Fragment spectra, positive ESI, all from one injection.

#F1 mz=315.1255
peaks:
- [131.086, 39, "C10H11+"]
- [145.102, 13]
- [149.093, 12]
- [158.074, 14]
- [159.079, 35]
- [160.090, 16]
- [173.131, 25]
- [183.116, 19]
- [191.051, 54]
- [201.128, 37, "C14H17O+"]
- [205.106, 14, "C9H17O5+"]
- [219.048, 100, "C12H11O2S+"]
- [220.053, 32]
- [233.100, 73, "C14H17OS+"]
- [234.103, 12]
- [237.059, 48, "C12H13O3S+"]
- [243.082, 15]
- [261.096, 19, "C15H17O2S+"]
Annotation: Ion formula C15H23O5S+; adduct and structure open. Confidence 0.97. RT = 3.4 min

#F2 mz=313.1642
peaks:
- [129.070, 54, "C10H9+"]
- [131.087, 75]
- [143.087, 85, "C11H11+"]
- [145.066, 33, "C10H9O+"]
- [145.102, 46, "C11H13+"]
- [147.082, 43, "C10H11O+"]
- [156.093, 33, "C12H12+•"]
- [157.102, 49, "C12H13+"]
- [159.082, 79]
- [161.134, 40]
- [171.118, 100, "C13H15+"]
- [173.132, 34, "C13H17+"]
- [175.077, 39]
- [189.128, 71, "C13H17O+"]
- [191.106, 35, "C12H15O2+"]
- [199.113, 96, "C14H15O+"]
- [217.122, 88, "C14H17O2+"]
- [245.118, 34, "C15H17O3+"]
Annotation: Likely formula C16H24O6 ([M+H]+, ion C16H25O6+). Class: Prenol lipids. Confidence 0.96. RT = 3.9 min.
Ranked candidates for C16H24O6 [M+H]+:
- Trichoderonic acid A, COCC1(O)CCC(C(C)C)C2C=C(C(=O)O)COC(=O)C21 (0.10)
- other (0.90)

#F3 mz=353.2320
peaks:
- [95.088, 24]
- [107.086, 27, "C8H11+"]
- [121.102, 49, "C9H13+"]
- [133.103, 65]
- [135.117, 52, "C10H15+"]
- [145.102, 45, "C11H13+"]
- [147.118, 92]
- [149.131, 32]
- [159.118, 32]
- [161.132, 32]
- [173.133, 100, "C13H17+"]
- [187.149, 31, "C14H19+"]
- [193.121, 27]
- [243.211, 58, "C18H27+"]
- [253.194, 25]
- [261.220, 24, "C18H29O+"]
- [271.205, 47, "C19H27O+"]
- [289.215, 70, "C19H29O2+"]
Annotation: Likely formula C20H32O5 ([M+H]+, ion C20H33O5+). Confidence 0.97. RT = 4.1 min

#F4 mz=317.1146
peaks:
- [129.070, 69, "C10H9+"]
- [131.086, 72, "C10H11+"]
- [143.086, 61, "C11H11+"]
- [145.102, 24, "C11H13+"]
- [156.094, 25, "C12H12+•"]
- [157.101, 27, "C12H13+"]
- [159.080, 23, "C11H11O+"]
- [165.048, 21]
- [171.117, 100, "C13H15+"]
- [173.131, 33]
- [175.077, 53]
- [193.043, 33]
- [199.110, 55]
- [207.093, 75, "C13H16Cl+"]
- [209.093, 25]
- [211.052, 24, "C11H12ClO2+"]
- [217.122, 70, "C14H17O2+"]
- [235.090, 42, "C14H16ClO+"]
Annotation: [M+H]+ of C15H21ClO5. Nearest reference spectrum Heptelidic acid chlorohydrin, C1OC(=O)C2C(C=C1C(=O)O)C(C(C)C)CCC2(O)CCl; the fit is partial, so an isomer is as likely. (Prenol lipids). RT = 4.3 min

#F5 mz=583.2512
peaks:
- [203.069, 3, "C10H12NaO3+"]
- [217.122, 4, "C14H17O2+"]
- [221.082, 9, "C12H13O4+"]
- [222.087, 2]
- [245.117, 4, "C15H17O3+"]
- [259.131, 2, "C14H20NaO3+"]
- [303.120, 39, "C15H20NaO5+"]
- [304.123, 8]
- [477.262, 3, "C28H38NaO5+"]
- [539.260, 7, "C29H40NaO8+"]
- [540.269, 2]
- [583.251, 100, "C30H40NaO10+ precursor"]
Annotation: Ion formula C30H40NaO10+; adduct and structure open. Confidence 0.99. RT = 5.2 min

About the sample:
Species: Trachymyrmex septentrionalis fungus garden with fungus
Instrument: maXis
Study design: Fungus gardens of the ant Trachymyrmex septentrionalis colonized with the fungal strain JKS1884 were deconstructed into many sub-samples and extracted for metabolomics. The design maps chemistry across fungus garden pieces, with ants, blanks and standards as controls.
Sample metadata: strain: JKS1884; material: fungus garden; extract: dichloromethane-methanol 2:1; method: C18 reverse phase, ESI positive, maXis Q-TOF
Dataset: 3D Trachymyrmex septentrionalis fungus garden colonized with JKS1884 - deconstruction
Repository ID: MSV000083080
